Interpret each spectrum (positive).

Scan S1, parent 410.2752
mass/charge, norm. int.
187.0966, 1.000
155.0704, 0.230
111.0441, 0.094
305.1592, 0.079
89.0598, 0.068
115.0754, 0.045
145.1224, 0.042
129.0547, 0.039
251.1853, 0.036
Ion C19H40NO8+, likely [M+NH4]+ of C19H36O8; structure open. Eluted at 9.2 min.
Peaks: 187.0966 C9H15O4+ | 155.0704 C8H11O3+ | 145.1224 C8H17O2+ | 115.0754 C6H11O2+ | 111.0441 C6H7O2+ | 89.0598 C4H9O2+

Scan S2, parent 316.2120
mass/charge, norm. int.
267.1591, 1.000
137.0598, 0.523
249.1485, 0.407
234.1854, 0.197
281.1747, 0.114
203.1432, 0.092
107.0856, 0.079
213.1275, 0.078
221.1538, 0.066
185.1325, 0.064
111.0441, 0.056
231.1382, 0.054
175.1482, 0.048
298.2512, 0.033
Ion C16H30NO5+, likely [M+NH4]+ of C16H26O5; structure open. Eluted at 9.2 min.
Peaks: 281.1747 C16H25O4+ | 267.1591 C15H23O4+ | 249.1485 C15H21O3+ | 234.1854 C15H24NO+ | 231.1382 C15H19O2+ | 221.1538 C14H21O2+ | 213.1275 C15H17O+ | 203.1432 C14H19O+ | 185.1325 C14H17+ | 175.1482 C13H19+ | 137.0598 C8H9O2+ | 111.0441 C6H7O2+ | 107.0856 C8H11+
Candidates for C16H26O5 [M+NH4]+, with the chance of each: 10% 9-(2-methoxy-3,4-dimethyl-5-oxofuran-2-yl)nonanoic acid, COC1(CCCCCCCCC(=O)O)OC(=O)C(C)=C1C (in silico) | 90% other

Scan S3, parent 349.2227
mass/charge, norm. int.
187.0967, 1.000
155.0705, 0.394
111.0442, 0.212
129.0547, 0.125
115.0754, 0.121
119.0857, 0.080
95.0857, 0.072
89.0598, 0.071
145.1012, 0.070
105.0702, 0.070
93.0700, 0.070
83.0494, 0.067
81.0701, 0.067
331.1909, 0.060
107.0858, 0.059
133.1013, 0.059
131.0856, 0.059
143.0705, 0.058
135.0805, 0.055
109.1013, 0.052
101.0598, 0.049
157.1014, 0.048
Ion C17H33O7+, likely [M+H]+ of C17H32O7; structure open. Eluted at 9.3 min.
Peaks: 187.0967 C9H15O4+ | 157.1014 C12H13+ | 155.0705 C8H11O3+ | 145.1012 C11H13+ | 143.0705 C7H11O3+ | 135.0805 C9H11O+ | 133.1013 C10H13+ | 131.0856 C10H11+ | 129.0547 C6H9O3+ | 119.0857 C9H11+ | 115.0754 C6H11O2+ | 111.0442 C6H7O2+ | 109.1013 C8H13+ | 107.0858 C8H11+ | 105.0702 C8H9+ | 101.0598 C5H9O2+ | 95.0857 C7H11+ | 93.0700 C7H9+ | 89.0598 C4H9O2+ | 83.0494 C5H7O+ | 81.0701 C6H9+

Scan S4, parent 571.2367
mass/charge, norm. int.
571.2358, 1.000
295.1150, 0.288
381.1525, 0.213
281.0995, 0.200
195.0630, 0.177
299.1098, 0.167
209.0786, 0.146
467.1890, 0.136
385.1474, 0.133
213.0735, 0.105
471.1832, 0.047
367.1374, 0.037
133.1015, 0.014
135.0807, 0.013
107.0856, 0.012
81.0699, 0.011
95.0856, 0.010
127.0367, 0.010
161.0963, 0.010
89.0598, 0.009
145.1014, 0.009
Ion C25H40NaO13+, likely [M+Na]+ of C25H40O13; structure open. Likely class: Carboxylic acids and derivatives. Eluted at 9.3 min.
Peaks: 571.2358 precursor | 471.1832 C20H32NaO11+ | 467.1890 C21H32NaO10+ | 385.1474 C16H26NaO9+ | 381.1525 C17H26NaO8+ | 367.1374 C16H24NaO8+ | 299.1098 C12H20NaO7+ | 295.1150 C13H20NaO6+ | 281.0995 C12H18NaO6+ | 213.0735 C8H14NaO5+ | 209.0786 C9H14NaO4+ | 195.0630 C8H12NaO4+ | 135.0807 C9H11O+ | 133.1015 C10H13+ | 107.0856 C8H11+
Candidates for C25H40O13 [M+Na]+, with the chance of each: 18% COC(=O)CC(C)OC(=O)CC(C)OC(=O)CC(C)OC(=O)CC(C)OC(=O)CC(C)OC(=O)CC(C)O (in silico) | 4% CCC(O)C(=O)OC(CC)C(=O)OC(CC)C(=O)OC(CC)C(=O)OC(CC)C(=O)OC(CC)C(=O)OC | 78% other

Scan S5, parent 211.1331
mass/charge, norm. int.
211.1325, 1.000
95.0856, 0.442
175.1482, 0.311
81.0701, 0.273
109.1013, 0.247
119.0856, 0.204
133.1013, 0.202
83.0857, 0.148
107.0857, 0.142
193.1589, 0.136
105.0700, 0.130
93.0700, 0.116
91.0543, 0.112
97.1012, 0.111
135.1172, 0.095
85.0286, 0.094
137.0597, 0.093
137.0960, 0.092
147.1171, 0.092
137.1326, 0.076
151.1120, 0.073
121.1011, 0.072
Composition C12H19O3+; not identified further. Eluted at 9.3 min.
Peaks: 211.1325 precursor | 151.1120 C10H15O+ | 147.1171 C11H15+ | 137.1326 C10H17+ | 137.0960 C9H13O+ | 137.0597 C8H9O2+ | 135.1172 C10H15+ | 133.1013 C10H13+ | 121.1011 C9H13+ | 119.0856 C9H11+ | 109.1013 C8H13+ | 107.0857 C8H11+ | 105.0700 C8H9+ | 97.1012 C7H13+ | 95.0856 C7H11+ | 93.0700 C7H9+ | 91.0543 C7H7+ | 85.0286 C4H5O2+ | 83.0857 C6H11+ | 81.0701 C6H9+

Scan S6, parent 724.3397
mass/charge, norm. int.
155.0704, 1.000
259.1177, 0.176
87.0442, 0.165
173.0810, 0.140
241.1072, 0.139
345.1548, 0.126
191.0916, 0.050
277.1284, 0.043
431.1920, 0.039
Ion C32H54NO17+, likely [M+NH4]+ of C32H50O17; structure open. Likely class: Carboxylic acids and derivatives. Eluted at 9.4 min.
Peaks: 345.1548 C16H25O8+ | 277.1284 C12H21O7+ | 259.1177 C12H19O6+ | 241.1072 C12H17O5+ | 191.0916 C8H15O5+ | 173.0810 C8H13O4+ | 155.0704 C8H11O3+ | 87.0442 C4H7O2+
Candidates for C32H50O17 [M+NH4]+, with the chance of each: 24% CC(O)CC(=O)OC(C)CC(=O)OC(C)CC(=O)OC(C)CC(=O)OC(C)CC(=O)OC(C)CC(=O)OC(C)CC(=O)OC(C)CC(=O)O (in silico) | 76% other

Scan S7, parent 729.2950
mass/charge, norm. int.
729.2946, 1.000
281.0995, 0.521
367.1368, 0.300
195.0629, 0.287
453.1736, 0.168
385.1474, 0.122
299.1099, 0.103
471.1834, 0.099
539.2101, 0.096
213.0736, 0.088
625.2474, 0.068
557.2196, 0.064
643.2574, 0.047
Ion C32H50NaO17+, likely [M+Na]+ of C32H50O17; structure open. Likely class: Carboxylic acids and derivatives. Eluted at 9.4 min.
Peaks: 729.2946 precursor | 643.2574 C28H44NaO15+ | 557.2196 C24H38NaO13+ | 539.2101 C24H36NaO12+ | 471.1834 C20H32NaO11+ | 453.1736 C20H30NaO10+ | 385.1474 C16H26NaO9+ | 367.1368 C16H24NaO8+ | 299.1099 C12H20NaO7+ | 281.0995 C12H18NaO6+ | 213.0736 C8H14NaO5+ | 195.0629 C8H12NaO4+
Candidates for C32H50O17 [M+Na]+, with the chance of each: 23% CC(O)CC(=O)OC(C)CC(=O)OC(C)CC(=O)OC(C)CC(=O)OC(C)CC(=O)OC(C)CC(=O)OC(C)CC(=O)OC(C)CC(=O)O (in silico) | 77% other

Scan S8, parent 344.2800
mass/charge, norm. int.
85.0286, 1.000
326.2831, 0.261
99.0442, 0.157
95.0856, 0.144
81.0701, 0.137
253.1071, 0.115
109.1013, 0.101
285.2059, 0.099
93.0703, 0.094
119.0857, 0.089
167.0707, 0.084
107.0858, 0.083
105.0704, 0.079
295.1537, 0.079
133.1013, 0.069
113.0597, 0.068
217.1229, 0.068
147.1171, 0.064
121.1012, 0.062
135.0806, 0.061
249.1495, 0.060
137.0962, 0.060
Composition C19H38NO4+; not identified further. Eluted at 9.4 min.
Peaks: 285.2059 C16H29O4+ | 167.0707 C9H11O3+ | 147.1171 C11H15+ | 137.0962 C9H13O+ | 135.0806 C9H11O+ | 133.1013 C10H13+ | 121.1012 C9H13+ | 119.0857 C9H11+ | 113.0597 C6H9O2+ | 109.1013 C8H13+ | 107.0858 C8H11+ | 105.0704 C8H9+ | 99.0442 C5H7O2+ | 95.0856 C7H11+ | 93.0703 C7H9+ | 85.0286 C4H5O2+ | 81.0701 C6H9+

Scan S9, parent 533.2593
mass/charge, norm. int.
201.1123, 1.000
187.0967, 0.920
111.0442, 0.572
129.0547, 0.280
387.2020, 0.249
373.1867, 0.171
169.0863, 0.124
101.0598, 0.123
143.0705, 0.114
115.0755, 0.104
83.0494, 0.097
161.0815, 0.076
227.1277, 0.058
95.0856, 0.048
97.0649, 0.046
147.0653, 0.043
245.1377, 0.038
Ion C25H41O12+, likely [M+H]+ of C25H40O12; structure open. Eluted at 9.4 min.
Peaks: 387.2020 C19H31O8+ | 373.1867 C18H29O8+ | 227.1277 C12H19O4+ | 201.1123 C10H17O4+ | 187.0967 C9H15O4+ | 169.0863 C9H13O3+ | 161.0815 C7H13O4+ | 147.0653 C6H11O4+ | 143.0705 C7H11O3+ | 129.0547 C6H9O3+ | 115.0755 C6H11O2+ | 111.0442 C6H7O2+ | 101.0598 C5H9O2+ | 97.0649 C6H9O+ | 95.0856 C7H11+ | 83.0494 C5H7O+

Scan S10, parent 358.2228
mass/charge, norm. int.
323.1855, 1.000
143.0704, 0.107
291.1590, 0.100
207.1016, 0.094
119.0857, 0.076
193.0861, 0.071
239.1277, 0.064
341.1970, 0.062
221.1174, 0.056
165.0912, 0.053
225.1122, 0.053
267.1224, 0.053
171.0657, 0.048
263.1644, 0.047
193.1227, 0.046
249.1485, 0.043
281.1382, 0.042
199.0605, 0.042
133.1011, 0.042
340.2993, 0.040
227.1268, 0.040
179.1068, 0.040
Composition C18H32NO6+; not identified further. Eluted at 9.4 min.
Peaks: 341.1970 C18H29O6+ | 323.1855 C18H27O5+ | 291.1590 C17H23O4+ | 281.1382 C15H21O5+ | 263.1644 C16H23O3+ | 249.1485 C15H21O3+ | 239.1277 C13H19O4+ | 225.1122 C12H17O4+ | 199.0605 C9H11O5+ | 193.1227 C12H17O2+ | 193.0861 C11H13O3+ | 171.0657 C8H11O4+ | 165.0912 C10H13O2+ | 143.0704 C7H11O3+ | 133.1011 C10H13+ | 119.0857 C9H11+

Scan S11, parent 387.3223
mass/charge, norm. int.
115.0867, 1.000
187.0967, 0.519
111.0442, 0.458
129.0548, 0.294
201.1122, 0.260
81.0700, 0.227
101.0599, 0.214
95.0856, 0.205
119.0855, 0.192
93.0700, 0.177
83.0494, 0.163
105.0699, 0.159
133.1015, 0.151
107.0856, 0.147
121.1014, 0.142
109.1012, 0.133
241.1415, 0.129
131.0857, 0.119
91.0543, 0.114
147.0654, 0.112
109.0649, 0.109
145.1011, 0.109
Ion C21H43N2O4+, likely [M+H]+ of C21H42N2O4; structure open. Likely class: Carboxylic acids and derivatives. Eluted at 9.5 min.
Peaks: 201.1122 C10H17O4+ | 187.0967 C9H15O4+ | 147.0654 C6H11O4+ | 145.1011 C11H13+ | 133.1015 C10H13+ | 131.0857 C10H11+ | 129.0548 C6H9O3+ | 121.1014 C9H13+ | 119.0855 C9H11+ | 115.0867 C5H11N2O+ | 111.0442 C6H7O2+ | 109.1012 C8H13+ | 109.0649 C7H9O+ | 107.0856 C8H11+ | 105.0699 C8H9+ | 101.0599 C5H9O2+ | 95.0856 C7H11+ | 93.0700 C7H9+ | 91.0543 C7H7+ | 83.0494 C5H7O+ | 81.0700 C6H9+

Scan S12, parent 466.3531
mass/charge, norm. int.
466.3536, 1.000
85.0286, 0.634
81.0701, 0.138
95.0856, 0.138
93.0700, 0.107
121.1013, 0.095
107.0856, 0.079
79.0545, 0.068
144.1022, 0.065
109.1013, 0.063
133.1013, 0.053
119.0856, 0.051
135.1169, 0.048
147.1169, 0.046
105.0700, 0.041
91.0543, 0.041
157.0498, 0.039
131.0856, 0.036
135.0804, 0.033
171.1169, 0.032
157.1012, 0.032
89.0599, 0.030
Level 3: CAR 20:3;O | C27H47NO5 | [M+H]+. Eluted at 9.5 min.
Peaks: 466.3536 precursor | 171.1169 C13H15+ | 157.1012 C12H13+ | 157.0498 C7H9O4+ | 147.1169 C11H15+ | 144.1022 C7H14NO2+ | 135.1169 C10H15+ | 135.0804 C9H11O+ | 133.1013 C10H13+ | 131.0856 C10H11+ | 121.1013 C9H13+ | 119.0856 C9H11+ | 109.1013 C8H13+ | 107.0856 C8H11+ | 105.0700 C8H9+ | 95.0856 C7H11+ | 93.0700 C7H9+ | 91.0543 C7H7+ | 85.0286 C4H5O2+ | 81.0701 C6H9+ | 79.0545 C6H7+

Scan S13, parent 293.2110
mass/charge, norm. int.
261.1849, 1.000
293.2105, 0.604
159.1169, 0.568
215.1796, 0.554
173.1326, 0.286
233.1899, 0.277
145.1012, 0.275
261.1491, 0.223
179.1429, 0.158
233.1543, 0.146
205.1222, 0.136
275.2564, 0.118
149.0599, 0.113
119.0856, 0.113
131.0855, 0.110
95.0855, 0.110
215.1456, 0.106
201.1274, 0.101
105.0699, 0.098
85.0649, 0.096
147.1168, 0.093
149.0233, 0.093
Composition C18H29O3+; not identified further. Eluted at 9.6 min.
Peaks: 293.2105 precursor | 261.1849 C17H25O2+ | 233.1899 C16H25O+ | 233.1543 C15H21O2+ | 215.1796 C16H23+ | 205.1222 C13H17O2+ | 179.1429 C12H19O+ | 173.1326 C13H17+ | 159.1169 C12H15+ | 149.0599 C9H9O2+ | 147.1168 C11H15+ | 145.1012 C11H13+ | 131.0855 C10H11+ | 119.0856 C9H11+ | 105.0699 C8H9+ | 95.0855 C7H11+ | 85.0649 C5H9O+

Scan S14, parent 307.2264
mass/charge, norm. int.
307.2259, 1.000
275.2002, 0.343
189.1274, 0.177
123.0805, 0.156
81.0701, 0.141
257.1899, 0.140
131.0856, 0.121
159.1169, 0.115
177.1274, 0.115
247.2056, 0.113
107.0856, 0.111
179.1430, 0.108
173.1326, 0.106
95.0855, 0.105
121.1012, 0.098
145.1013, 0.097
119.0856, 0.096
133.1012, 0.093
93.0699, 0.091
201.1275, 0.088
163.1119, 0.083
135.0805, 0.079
Ion C19H31O3+, likely [M+H]+ of C19H30O3; structure open. Eluted at 9.7 min.
Peaks: 307.2259 precursor | 275.2002 C18H27O2+ | 257.1899 C18H25O+ | 247.2056 C17H27O+ | 189.1274 C13H17O+ | 179.1430 C12H19O+ | 177.1274 C12H17O+ | 173.1326 C13H17+ | 163.1119 C11H15O+ | 159.1169 C12H15+ | 145.1013 C11H13+ | 135.0805 C9H11O+ | 133.1012 C10H13+ | 131.0856 C10H11+ | 123.0805 C8H11O+ | 121.1012 C9H13+ | 119.0856 C9H11+ | 107.0856 C8H11+ | 95.0855 C7H11+ | 93.0699 C7H9+ | 81.0701 C6H9+

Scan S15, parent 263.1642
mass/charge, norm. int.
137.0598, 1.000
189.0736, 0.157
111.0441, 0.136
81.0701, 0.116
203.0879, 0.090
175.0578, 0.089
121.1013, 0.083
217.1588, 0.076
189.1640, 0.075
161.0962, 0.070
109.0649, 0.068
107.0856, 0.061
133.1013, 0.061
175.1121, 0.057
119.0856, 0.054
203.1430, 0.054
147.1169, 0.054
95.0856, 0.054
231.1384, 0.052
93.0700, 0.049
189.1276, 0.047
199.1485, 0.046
Composition C16H23O3+; not identified further. Eluted at 9.7 min.
Peaks: 231.1384 C15H19O2+ | 217.1588 C15H21O+ | 203.1430 C14H19O+ | 199.1485 C15H19+ | 189.1640 C14H21+ | 189.1276 C13H17O+ | 175.1121 C12H15O+ | 161.0962 C11H13O+ | 147.1169 C11H15+ | 137.0598 C8H9O2+ | 133.1013 C10H13+ | 121.1013 C9H13+ | 119.0856 C9H11+ | 111.0441 C6H7O2+ | 109.0649 C7H9O+ | 107.0856 C8H11+ | 95.0856 C7H11+ | 93.0700 C7H9+ | 81.0701 C6H9+

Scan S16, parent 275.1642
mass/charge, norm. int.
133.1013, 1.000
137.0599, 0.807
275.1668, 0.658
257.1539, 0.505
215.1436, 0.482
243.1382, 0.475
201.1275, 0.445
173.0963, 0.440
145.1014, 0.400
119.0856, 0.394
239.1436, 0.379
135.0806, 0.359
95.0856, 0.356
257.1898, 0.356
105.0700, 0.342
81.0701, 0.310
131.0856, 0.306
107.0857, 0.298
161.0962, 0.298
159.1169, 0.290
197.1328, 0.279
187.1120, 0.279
Composition C17H23O3+; not identified further. Eluted at 9.7 min.
Peaks: 275.1668 precursor | 257.1539 C17H21O2+ | 243.1382 C16H19O2+ | 239.1436 C17H19O+ | 215.1436 C15H19O+ | 201.1275 C14H17O+ | 197.1328 C15H17+ | 187.1120 C13H15O+ | 173.0963 C12H13O+ | 161.0962 C11H13O+ | 159.1169 C12H15+ | 145.1014 C11H13+ | 137.0599 C8H9O2+ | 135.0806 C9H11O+ | 133.1013 C10H13+ | 131.0856 C10H11+ | 119.0856 C9H11+ | 107.0857 C8H11+ | 105.0700 C8H9+ | 95.0856 C7H11+ | 81.0701 C6H9+

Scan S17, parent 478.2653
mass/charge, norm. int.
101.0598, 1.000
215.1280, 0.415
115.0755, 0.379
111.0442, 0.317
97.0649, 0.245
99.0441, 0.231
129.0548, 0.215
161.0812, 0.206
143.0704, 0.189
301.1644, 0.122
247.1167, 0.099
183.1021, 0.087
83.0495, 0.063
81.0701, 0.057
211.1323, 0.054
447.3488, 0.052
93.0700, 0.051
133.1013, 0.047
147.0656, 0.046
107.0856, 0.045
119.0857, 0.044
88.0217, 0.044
Ion C22H40NO10+, likely [M+NH4]+ of C22H36O10; structure open. Likely class: Carboxylic acids and derivatives. Eluted at 9.8 min.
Peaks: 301.1644 C15H25O6+ | 215.1280 C11H19O4+ | 211.1323 C12H19O3+ | 183.1021 C10H15O3+ | 161.0812 C7H13O4+ | 147.0656 C6H11O4+ | 143.0704 C7H11O3+ | 133.1013 C10H13+ | 129.0548 C6H9O3+ | 119.0857 C9H11+ | 115.0755 C6H11O2+ | 111.0442 C6H7O2+ | 107.0856 C8H11+ | 101.0598 C5H9O2+ | 99.0441 C5H7O2+ | 97.0649 C6H9O+ | 93.0700 C7H9+ | 83.0495 C5H7O+ | 81.0701 C6H9+

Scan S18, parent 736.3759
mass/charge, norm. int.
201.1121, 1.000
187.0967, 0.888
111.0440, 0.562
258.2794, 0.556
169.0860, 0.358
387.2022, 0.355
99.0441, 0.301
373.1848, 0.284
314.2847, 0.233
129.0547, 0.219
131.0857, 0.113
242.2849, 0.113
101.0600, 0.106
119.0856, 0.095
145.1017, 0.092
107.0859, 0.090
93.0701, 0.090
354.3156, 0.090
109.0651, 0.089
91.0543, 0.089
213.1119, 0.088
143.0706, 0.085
Composition C34H58NO16+; not identified further. Likely class: Carboxylic acids and derivatives. Eluted at 10.0 min.
Peaks: 387.2022 C19H31O8+ | 373.1848 C18H29O8+ | 354.3156 C25H40N+ | 314.2847 C22H36N+ | 258.2794 C16H36NO+ | 242.2849 C16H36N+ | 213.1119 C11H17O4+ | 201.1121 C10H17O4+ | 187.0967 C9H15O4+ | 169.0860 C9H13O3+ | 145.1017 C11H13+ | 143.0706 C7H11O3+ | 131.0857 C10H11+ | 129.0547 C6H9O3+ | 119.0856 C9H11+ | 111.0440 C6H7O2+ | 109.0651 C7H9O+ | 107.0859 C8H11+ | 101.0600 C5H9O2+ | 99.0441 C5H7O2+ | 93.0701 C7H9+ | 91.0543 C7H7+

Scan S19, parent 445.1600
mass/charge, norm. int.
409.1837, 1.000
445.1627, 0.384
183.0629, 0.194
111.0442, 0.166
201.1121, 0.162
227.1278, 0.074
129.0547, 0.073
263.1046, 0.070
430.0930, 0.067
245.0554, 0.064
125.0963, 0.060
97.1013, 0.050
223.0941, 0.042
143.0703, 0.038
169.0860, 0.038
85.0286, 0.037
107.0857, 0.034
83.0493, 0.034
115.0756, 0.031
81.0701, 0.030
Ion C19H31ClNaO8+, likely [M+Na]+ of C19H31ClO8; structure open. Eluted at 10.0 min.
Peaks: 445.1627 precursor | 409.1837 C19H30NaO8+ | 245.0554 C9H15ClNaO4+ | 227.1278 C12H19O4+ | 223.0941 C10H16NaO4+ | 201.1121 C10H17O4+ | 183.0629 C7H12NaO4+ | 129.0547 C6H9O3+ | 125.0963 C8H13O+ | 111.0442 C6H7O2+ | 97.1013 C7H13+

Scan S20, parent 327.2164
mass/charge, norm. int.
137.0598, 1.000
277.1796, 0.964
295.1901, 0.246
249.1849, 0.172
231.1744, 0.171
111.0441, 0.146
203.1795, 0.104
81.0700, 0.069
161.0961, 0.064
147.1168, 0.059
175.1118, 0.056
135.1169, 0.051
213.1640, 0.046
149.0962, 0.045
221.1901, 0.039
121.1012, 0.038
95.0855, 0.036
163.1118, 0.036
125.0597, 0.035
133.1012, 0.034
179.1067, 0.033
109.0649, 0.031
Ion C18H31O5+, likely [M+H]+ of C18H30O5; structure open. Eluted at 10.0 min.
Peaks: 295.1901 C17H27O4+ | 277.1796 C17H25O3+ | 249.1849 C16H25O2+ | 231.1744 C16H23O+ | 213.1640 C16H21+ | 203.1795 C15H23+ | 175.1118 C12H15O+ | 161.0961 C11H13O+ | 149.0962 C10H13O+ | 147.1168 C11H15+ | 137.0598 C8H9O2+ | 135.1169 C10H15+ | 111.0441 C6H7O2+ | 81.0700 C6H9+
Candidates for C18H30O5 [M+H]+, with the chance of each: 41% 11-(2-methoxy-3,4-dimethyl-5-oxofuran-2-yl)undecanoic acid, COC1(CCCCCCCCCCC(=O)O)OC(=O)C(C)=C1C | 11% COC(=O)CCCCCCCCCCC1(O)OC(=O)C(C)=C1C | 48% other

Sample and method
Source given for the study: environmental samples
MS platform: Q Exactive
This injection: setting: coral reef, Moorea; extract: solid-phase extraction (PPL); material: reef seawater dissolved organic matter (PPL extract)
Dataset: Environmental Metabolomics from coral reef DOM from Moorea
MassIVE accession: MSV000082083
